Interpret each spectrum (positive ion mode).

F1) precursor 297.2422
ions = [(43.0178, 89, "C2H3O+"), (43.0549, 94, "C3H7+"), (55.0542, 205, "C4H7+"), (57.0326, 204, "C3H5O+"), (57.0704, 142, "C4H9+"), (67.0544, 299, "C5H7+"), (69.0699, 224, "C5H9+"), (71.0856, 145, "C5H11+"), (79.0542, 63, "C6H7+"), (81.0695, 1000, "C6H9+"), (83.0867, 246), (93.0697, 197, "C7H9+"), (95.0850, 471, "C7H11+"), (97.1006, 403, "C7H13+"), (99.0787, 65), (107.0842, 94), (109.1004, 274, "C8H13+"), (117.0691, 64, "C9H9+"), (121.1002, 236, "C9H13+"), (123.1156, 174, "C9H15+"), (125.0960, 332, "C8H13O+"), (135.1156, 79, "C10H15+"), (149.1308, 106), (171.0999, 78), (173.1322, 136), (195.1392, 70), (261.2189, 88), (279.2308, 157, "C18H31O2+ (loss of H2O)")]
Annotation: Composition C18H33O3+; not identified further. (p = 1.00).

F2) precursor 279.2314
ions = [(41.0390, 79, "C3H5+"), (43.0548, 65, "C3H7+"), (55.0547, 107, "C4H7+"), (57.0703, 106, "C4H9+"), (67.0547, 963, "C5H7+"), (69.0700, 208, "C5H9+"), (79.0544, 99, "C6H7+"), (81.0702, 1000, "C6H9+"), (83.0861, 140, "C6H11+"), (91.0536, 43, "C7H7+"), (93.0698, 169, "C7H9+"), (95.0857, 972, "C7H11+"), (97.1007, 61, "C7H13+"), (105.0696, 62, "C8H9+"), (107.0861, 176, "C8H11+"), (109.1008, 316, "C8H13+"), (117.0695, 44, "C9H9+"), (121.1011, 67, "C9H13+"), (123.1160, 147, "C9H15+"), (131.0852, 59, "C10H11+"), (133.0998, 67), (135.1158, 147, "C10H15+"), (137.1324, 91, "C10H17+"), (149.1316, 62, "C11H17+"), (151.1483, 43, "C11H19+"), (159.1155, 55), (163.1104, 62, "C11H15O+"), (279.2293, 83, "precursor")]
Annotation: Composition C18H31O2+; not identified further. Class: Fatty Acyls. (p = 1.00).

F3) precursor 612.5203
ions = [(81.0693, 98, "C6H9+"), (83.0859, 75, "C6H11+"), (86.0961, 120), (97.1009, 105, "C7H13+"), (104.1070, 852), (109.1001, 79, "C8H13+"), (111.1160, 123, "C8H15+"), (139.1106, 83, "C9H15O+"), (171.0997, 115), (185.1174, 419, "C10H17O3+"), (211.1319, 234, "C12H19O3+"), (263.2356, 80, "C18H31O+"), (279.2311, 409, "C18H31O2+"), (357.3499, 118), (375.3623, 303, "C26H47O+"), (391.3554, 578, "C26H47O2+"), (403.3582, 85), (405.3714, 817, "C27H49O2+"), (406.3743, 123), (417.3375, 129), (435.3461, 981), (463.3755, 84), (541.4572, 115), (553.3625, 794), (559.4710, 636, "C36H63O4+ (loss of 2 H2O + NH3)"), (560.4764, 98), (577.4810, 1000, "C36H65O5+ (loss of H2O + NH3)"), (578.4829, 188)]
Annotation: Composition C36H70NO6+; not identified further. (p = 0.93).

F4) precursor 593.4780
ions = [(57.0705, 20, "C4H9+"), (83.0844, 22, "C6H11+"), (97.1001, 16, "C7H13+"), (109.1028, 25), (139.1108, 18, "C9H15O+"), (151.0751, 59, "C9H11O2+"), (167.1051, 27), (277.2159, 30, "C18H29O2+"), (279.2307, 42, "C18H31O2+"), (280.2344, 19), (295.2257, 39, "C18H31O3+"), (305.2464, 17, "C20H33O2+"), (307.2252, 29, "C19H31O3+"), (389.3405, 27, "C26H45O2+"), (390.3455, 22), (403.3529, 38), (416.3627, 27), (417.3669, 136), (431.3499, 16, "C28H47O3+"), (447.3490, 22), (449.3264, 20, "C27H45O5+"), (461.3603, 41, "C29H49O4+"), (539.4449, 49, "C36H59O3+ (loss of 3 H2O)"), (557.4547, 85, "C36H61O4+ (loss of 2 H2O)"), (558.4571, 52), (575.4659, 281, "C36H63O5+ (loss of H2O)"), (576.4702, 49), (593.4727, 1000, "precursor")]
Annotation: Composition C36H65O6+; not identified further. (p = 0.96).

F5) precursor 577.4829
ions = [(57.0702, 72, "C4H9+"), (67.0542, 66, "C5H7+"), (81.0699, 182, "C6H9+"), (83.0860, 128, "C6H11+"), (95.0855, 112, "C7H11+"), (97.1011, 235, "C7H13+"), (109.1011, 109, "C8H13+"), (111.1160, 107, "C8H15+"), (121.1005, 148, "C9H13+"), (125.0958, 94, "C8H13O+"), (139.1111, 365, "C9H15O+"), (171.1014, 224, "C9H15O3+"), (185.1163, 708, "C10H17O3+"), (245.2240, 74), (263.2372, 87, "C18H31O+"), (277.2150, 98, "C18H29O2+"), (279.2315, 360, "C18H31O2+"), (357.3499, 124, "C26H45+"), (375.3614, 312, "C26H47O+"), (391.3547, 453, "C26H47O2+"), (401.3408, 99, "C27H45O2+"), (405.3709, 101, "C27H49O2+"), (435.3458, 257, "C27H47O4+"), (523.4515, 78, "C36H59O2+ (loss of 3 H2O)"), (541.4577, 171), (559.4701, 836, "C36H63O4+ (loss of H2O)"), (560.4725, 120), (577.4802, 1000, "precursor")]
Annotation: Tentative composition C36H65O5+. (p = 0.71).

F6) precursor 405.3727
ions = [(55.0548, 153, "C4H7+"), (57.0701, 114, "C4H9+"), (67.0546, 339, "C5H7+"), (69.0704, 117, "C5H9+"), (71.0859, 69, "C5H11+"), (81.0697, 401, "C6H9+"), (83.0854, 217, "C6H11+"), (95.0854, 547, "C7H11+"), (97.1008, 160, "C7H13+"), (109.1012, 335, "C8H13+"), (123.1166, 136, "C9H15+"), (137.1313, 143, "C10H17+"), (149.1318, 54, "C11H17+"), (151.1466, 83), (165.1607, 68), (173.1299, 75), (179.1804, 54), (195.1368, 57, "C12H19O2+"), (209.1504, 55), (221.2222, 53), (249.2571, 53, "C18H33+"), (263.2716, 64, "C19H35+"), (279.2322, 73, "C18H31O2+"), (293.2464, 100, "C19H33O2+"), (307.2626, 78, "C20H35O2+ (loss of C7H14)"), (321.2771, 138, "C21H37O2+ (loss of C6H12)"), (387.3603, 58, "C27H47O+ (loss of H2O)"), (405.3708, 1000, "precursor")]
Annotation: Composition C27H49O2+; not identified further. Class: Fatty Acyls. (p = 0.92).

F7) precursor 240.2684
ions = [(43.0547, 232, "C3H7+"), (44.0504, 139, "C2H6N+"), (55.0546, 950, "C4H7+"), (57.0704, 565, "C4H9+"), (69.0701, 1000, "C5H9+"), (71.0863, 216, "C5H11+"), (83.0852, 392, "C6H11+"), (85.1014, 152, "C6H13+"), (97.1009, 386, "C7H13+"), (111.1162, 44, "C8H15+"), (240.2672, 962, "precursor")]
Annotation: Likely formula C16H33N ([M+H]+, ion C16H34N+). (p = 0.91).
Candidates for C16H33N [M+H]+, with the chance of each: 2-decyl-6-methylpiperidine, CCCCCCCCCCC1CCCC(C)N1, p=0.36; hexadec-7-en-1-amine, CCCCCCCCC=CCCCCCCN, p=0.09; none of these, p=0.55

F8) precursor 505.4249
ions = [(55.0544, 59, "C4H7+"), (67.0547, 57, "C5H7+"), (71.0856, 45, "C5H11+"), (81.0692, 57, "C6H9+"), (83.0849, 55, "C6H11+"), (88.1129, 84), (95.0846, 65, "C7H11+"), (121.1015, 102, "C9H13+"), (184.0714, 36), (199.1502, 37), (201.1610, 35), (217.1228, 35, "C14H17O2+"), (223.1672, 69), (237.1841, 88, "C15H25O2+"), (251.1982, 124), (263.2355, 41, "C18H31O+"), (275.2722, 48, "C20H35+"), (343.2624, 68), (361.3030, 49), (363.3219, 37), (375.3274, 37), (389.2996, 38), (389.3344, 50), (445.4008, 46), (459.4088, 49), (469.4027, 372, "C32H53O2+ (loss of 2 H2O)"), (487.4142, 354, "C32H55O3+ (loss of H2O)"), (505.4217, 1000, "precursor")]
Annotation: Composition C32H57O4+; not identified further. (p = 0.93).

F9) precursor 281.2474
ions = [(43.0546, 402, "C3H7+"), (55.0546, 571, "C4H7+"), (57.0703, 1000, "C4H9+"), (67.0544, 318, "C5H7+"), (69.0701, 860, "C5H9+"), (71.0494, 62, "C4H7O+"), (71.0856, 620, "C5H11+"), (81.0701, 643, "C6H9+"), (83.0860, 816, "C6H11+"), (85.1010, 293, "C6H13+"), (91.0540, 127, "C7H7+"), (93.0695, 113, "C7H9+"), (95.0854, 512, "C7H11+"), (97.0650, 75, "C6H9O+"), (97.1014, 314, "C7H13+"), (107.0854, 260, "C8H11+"), (109.1016, 472, "C8H13+"), (111.0793, 82, "C7H11O+"), (111.1164, 144, "C8H15+"), (119.0856, 153, "C9H11+"), (121.1010, 222, "C9H13+"), (123.1157, 96, "C9H15+"), (133.1007, 193, "C10H13+"), (135.1166, 73, "C10H15+"), (141.1271, 74, "C9H17O+"), (147.1163, 92, "C11H15+"), (175.1475, 92), (245.2231, 73)]
Annotation: Composition C18H33O2+; not identified further. Class: Fatty Acyls. (p = 1.00).

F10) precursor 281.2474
ions = [(41.0393, 103, "C3H5+"), (43.0548, 370, "C3H7+"), (55.0547, 633, "C4H7+"), (57.0701, 834, "C4H9+"), (67.0548, 365, "C5H7+"), (69.0700, 1000, "C5H9+"), (71.0861, 673, "C5H11+"), (81.0702, 824, "C6H9+"), (83.0853, 651, "C6H11+"), (85.1014, 270, "C6H13+"), (91.0538, 77, "C7H7+"), (93.0699, 173, "C7H9+"), (95.0856, 613, "C7H11+"), (97.0649, 85, "C6H9O+"), (97.1015, 463, "C7H13+"), (105.0697, 113, "C8H9+"), (107.0857, 121, "C8H11+"), (109.1008, 367, "C8H13+"), (111.0795, 81, "C7H11O+"), (111.1169, 120, "C8H15+"), (119.0850, 182, "C9H11+"), (121.1008, 164, "C9H13+"), (123.1167, 177, "C9H15+"), (133.1005, 185, "C10H13+"), (137.0953, 108, "C9H13O+"), (147.1162, 222, "C11H15+"), (161.1308, 105), (245.2242, 91)]
Annotation: Composition C18H33O2+; not identified further. Class: Fatty Acyls. (p = 1.00).
Candidates for C18H34O3 [M+H-H2O]+, with the chance of each: 10-Oxooctadecanoic acid, CCCCCCCCC(=O)CCCCCCCCC(=O)O, p=0.30; FA 18:1+1O, CCCCCCCCC1OC1CCCCCCCC(=O)O, p=0.03; none of these, p=0.67

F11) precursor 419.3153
ions = [(43.0549, 175, "C3H7+"), (57.0703, 640, "C4H9+"), (71.0859, 1000, "C5H11+"), (85.1013, 560, "C6H13+"), (149.0229, 585, "C8H5O3+")]
Annotation: Putatively Bis(3,5,5-trimethylhexyl) phthalate (C26H42O4, [M+H]+): CC(CCOC(=O)c1ccccc1C(=O)OCCC(C)CC(C)(C)C)CC(C)(C)C Ambiguous: Maxacalcitol (C=C1C(=CC=C2CCCC3(C)C2CCC3C(C)OCCC(C)(C)O)CC(O)CC1O) fits too.

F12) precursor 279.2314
ions = [(43.0548, 75, "C3H7+"), (55.0544, 214, "C4H7+"), (57.0337, 54, "C3H5O+"), (57.0700, 136, "C4H9+"), (67.0546, 875, "C5H7+"), (69.0699, 172, "C5H9+"), (71.0491, 45, "C4H7O+"), (79.0540, 69, "C6H7+"), (81.0699, 1000, "C6H9+"), (83.0862, 65, "C6H11+"), (93.0699, 103, "C7H9+"), (95.0857, 850, "C7H11+"), (107.0866, 158), (109.1012, 323, "C8H13+"), (119.0847, 49, "C9H11+"), (121.1009, 149, "C9H13+"), (123.1168, 98, "C9H15+"), (127.1111, 47, "C8H15O+"), (131.0842, 57), (133.1008, 56, "C10H13+"), (135.1162, 102, "C10H15+"), (137.1315, 79, "C10H17+"), (147.1180, 46), (149.1326, 55, "C11H17+"), (159.1159, 68), (161.1313, 48, "C12H17+"), (173.1306, 63), (279.2304, 80, "precursor")]
Annotation: Composition C18H31O2+; not identified further. Class: Fatty Acyls. (p = 1.00).

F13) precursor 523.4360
ions = [(55.0546, 110, "C4H7+"), (57.0701, 126, "C4H9+"), (69.0696, 167, "C5H9+"), (95.0851, 150, "C7H11+"), (97.1005, 216, "C7H13+"), (99.0440, 131, "C5H7O2+"), (109.1011, 192, "C8H13+"), (123.1160, 151, "C9H15+"), (139.1120, 141, "C9H15O+"), (184.0722, 151, "C9H12O4+•"), (185.1313, 101, "C14H17+"), (189.1626, 127, "C14H21+"), (223.1679, 113, "C14H23O2+"), (237.1840, 164, "C15H25O2+"), (251.1992, 188, "C16H27O2+"), (279.2290, 136), (327.2653, 136), (345.2755, 237), (363.2872, 93, "C23H39O3+"), (371.3264, 143), (387.3249, 157), (445.3982, 117), (451.3911, 131, "C32H51O+ (loss of H8O4)"), (459.4175, 157, "C31H55O2+ (loss of CH2O2 + H2O)"), (469.4012, 886, "C32H53O2+ (loss of 3 H2O)"), (487.4131, 571, "C32H55O3+ (loss of 2 H2O)"), (505.4252, 1000, "C32H57O4+ (loss of H2O)"), (506.4285, 163)]
Annotation: Tentative composition C32H59O5+. (p = 0.70).

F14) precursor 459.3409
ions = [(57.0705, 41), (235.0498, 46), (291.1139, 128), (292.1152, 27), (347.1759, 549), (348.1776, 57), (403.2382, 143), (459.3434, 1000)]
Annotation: No confident match or formula.

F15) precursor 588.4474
ions = [(111.0438, 86, "C6H7O2+"), (129.0541, 176, "C6H9O3+"), (201.1111, 200, "C10H17O4+"), (313.2362, 1000, "C18H33O4+"), (314.2396, 64)]
Annotation: Likely formula C32H58O8 ([M+NH4]+, ion C32H62NO8+). (p = 0.97).

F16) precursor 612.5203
ions = [(81.0699, 73, "C6H9+"), (95.0854, 68, "C7H11+"), (97.1011, 88, "C7H13+"), (104.1074, 503), (121.1013, 67, "C9H13+"), (139.1122, 110, "C9H15O+"), (171.1024, 115), (185.1164, 401, "C10H17O3+"), (211.1311, 140), (279.2319, 339, "C18H31O2+"), (357.3503, 95), (375.3619, 250, "C26H47O+"), (391.3555, 454, "C26H47O2+"), (403.3573, 71), (405.3713, 704, "C27H49O2+"), (406.3769, 91), (417.3333, 73), (421.3683, 77, "C27H49O3+"), (435.3456, 908), (436.3479, 72), (463.3756, 87), (541.4596, 117, "C36H61O3+ (loss of H9NO3)"), (553.3627, 584), (554.3635, 65), (559.4717, 673, "C36H63O4+ (loss of 2 H2O + NH3)"), (560.4714, 70), (577.4817, 1000, "C36H65O5+ (loss of H2O + NH3)"), (578.4844, 145)]
Annotation: Composition C36H70NO6+; not identified further. (p = 0.93).

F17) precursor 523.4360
ions = [(69.0700, 138, "C5H9+"), (81.0702, 107, "C6H9+"), (83.0860, 167, "C6H11+"), (95.0854, 142, "C7H11+"), (97.1008, 160, "C7H13+"), (109.1020, 135), (111.1164, 142, "C8H15+"), (123.1175, 207, "C9H15+"), (133.1011, 117, "C10H13+"), (137.1313, 96, "C10H17+"), (175.1462, 178), (184.0716, 129), (193.1574, 183, "C13H21O+"), (205.1566, 108), (223.1675, 94), (237.1833, 233), (251.2022, 98), (345.2795, 257), (363.2885, 109, "C23H39O3+"), (371.3260, 123), (387.3250, 115), (445.4013, 104, "C30H53O2+ (loss of C2H6O3)"), (451.3897, 99), (459.4178, 115, "C31H55O2+ (loss of CH2O2 + H2O)"), (469.4032, 640, "C32H53O2+ (loss of 3 H2O)"), (487.4146, 439, "C32H55O3+ (loss of 2 H2O)"), (505.4229, 1000, "C32H57O4+ (loss of H2O)"), (506.4271, 106)]
Annotation: Tentative composition C32H59O5+. (p = 0.70).

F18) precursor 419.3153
ions = [(43.0547, 149, "C3H7+"), (57.0701, 579, "C4H9+"), (71.0857, 1000, "C5H11+"), (85.1013, 611, "C6H13+"), (149.0228, 436, "C8H5O3+")]
Annotation: C26H42O4, seen as [M+H]+. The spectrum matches Bis(3,5,5-trimethylhexyl) phthalate, CC(C)(C)CC(C)CCOC(=O)c1ccccc1C(=O)OCCC(C)CC(C)(C)C (MSI level 2). The isomer Maxacalcitol (C=C1C(=CC=C2CCCC3(C)C2CCC3C(C)OCCC(C)(C)O)CC(O)CC1O) fits about as well.

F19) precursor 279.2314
ions = [(43.0557, 51), (55.0183, 61, "C3H3O+"), (55.0550, 99, "C4H7+"), (57.0703, 272, "C4H9+"), (67.0544, 564, "C5H7+"), (69.0703, 301, "C5H9+"), (71.0864, 61, "C5H11+"), (81.0703, 1000, "C6H9+"), (83.0488, 100, "C5H7O+"), (83.0850, 143, "C6H11+"), (93.0691, 104, "C7H9+"), (95.0858, 831, "C7H11+"), (97.0655, 43, "C6H9O+"), (97.1017, 71, "C7H13+"), (107.0848, 118, "C8H11+"), (109.1017, 341, "C8H13+"), (121.1002, 95, "C9H13+"), (123.1172, 55, "C9H15+"), (127.1102, 56), (131.0877, 59), (135.1172, 162, "C10H15+"), (137.1313, 158, "C10H17+"), (149.1305, 87), (153.1268, 42, "C10H17O+"), (163.1125, 45), (173.1316, 126)]
Annotation: Composition C18H31O2+; not identified further. Class: Fatty Acyls. (p = 1.00).

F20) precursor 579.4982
ions = [(57.0697, 74, "C4H9+"), (67.0542, 83, "C5H7+"), (69.0696, 71, "C5H9+"), (71.0860, 77, "C5H11+"), (81.0695, 158, "C6H9+"), (83.0858, 122, "C6H11+"), (95.0857, 90, "C7H11+"), (97.1006, 170, "C7H13+"), (104.1072, 72), (109.1022, 104), (111.1163, 137, "C8H15+"), (121.1011, 87, "C9H13+"), (123.1165, 192, "C9H15+"), (139.1119, 224, "C9H15O+"), (155.1059, 69, "C9H15O2+"), (164.9195, 120), (171.1007, 147, "C9H15O3+"), (185.1172, 251, "C10H17O3+"), (245.2265, 103, "C18H29+"), (263.2363, 153, "C18H31O+"), (279.2291, 102), (293.2472, 83, "C19H33O2+"), (401.3389, 113), (419.3480, 140), (543.4730, 130), (561.4862, 1000, "C36H65O4+ (loss of H2O)"), (562.4888, 147), (579.4956, 827, "precursor")]
Annotation: Tentative composition C36H67O5+. (p = 0.89).

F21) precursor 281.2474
ions = [(41.0386, 97, "C3H5+"), (43.0549, 241, "C3H7+"), (55.0546, 314, "C4H7+"), (57.0701, 1000, "C4H9+"), (67.0547, 270, "C5H7+"), (69.0701, 407, "C5H9+"), (71.0860, 313, "C5H11+"), (79.0536, 43, "C6H7+"), (81.0699, 317, "C6H9+"), (83.0853, 387, "C6H11+"), (85.1022, 68), (91.0537, 58, "C7H7+"), (93.0692, 57, "C7H9+"), (95.0857, 396, "C7H11+"), (97.0680, 45), (97.1015, 145, "C7H13+"), (105.0707, 49), (107.0843, 85, "C8H11+"), (109.1021, 134), (111.1170, 94, "C8H15+"), (119.0853, 112, "C9H11+"), (121.1005, 80, "C9H13+"), (123.1174, 73, "C9H15+"), (133.1004, 88, "C10H13+"), (135.1179, 43), (147.1157, 103, "C11H15+"), (161.1327, 50), (245.2261, 47, "C18H29+ (loss of 2 H2O)")]
Annotation: Composition C18H33O2+; not identified further. Class: Fatty Acyls. (p = 1.00).

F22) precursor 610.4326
ions = [(141.0184, 49, "C6H5O4+"), (151.0749, 1000, "C9H11O2+"), (175.0742, 56, "C11H11O2+"), (417.3717, 965, "C28H49O2+"), (418.3741, 117), (441.3721, 72, "C30H49O2+"), (482.3748, 91), (557.3817, 129, "C34H53O6+ (loss of 2 H2O + NH3)")]
Annotation: Likely formula C34H56O8 ([M+NH4]+, ion C34H60NO8+). Class: Prenol lipids. (p = 0.98).
Candidates for C34H56O8 [M+NH4]+, with the chance of each: Cc1c(OC2OC(C(=O)O)C(O)C(O)C2O)cc2c(c1C)OC(C)(CCCC(C)CCCC(C)CCCC(C)C)CC2 (in silico), p=0.18; Cc1cc(OC2OC(C(=O)O)C(O)C(O)C2O)c(C)c2c1OC(C)(CCCC(C)CCCC(C)CCCC(C)C)CC2 (in silico), p=0.03; none of these, p=0.79

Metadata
Source: Homo sapiens
Acquired on: 6545 Q-TOF LC/MS
Study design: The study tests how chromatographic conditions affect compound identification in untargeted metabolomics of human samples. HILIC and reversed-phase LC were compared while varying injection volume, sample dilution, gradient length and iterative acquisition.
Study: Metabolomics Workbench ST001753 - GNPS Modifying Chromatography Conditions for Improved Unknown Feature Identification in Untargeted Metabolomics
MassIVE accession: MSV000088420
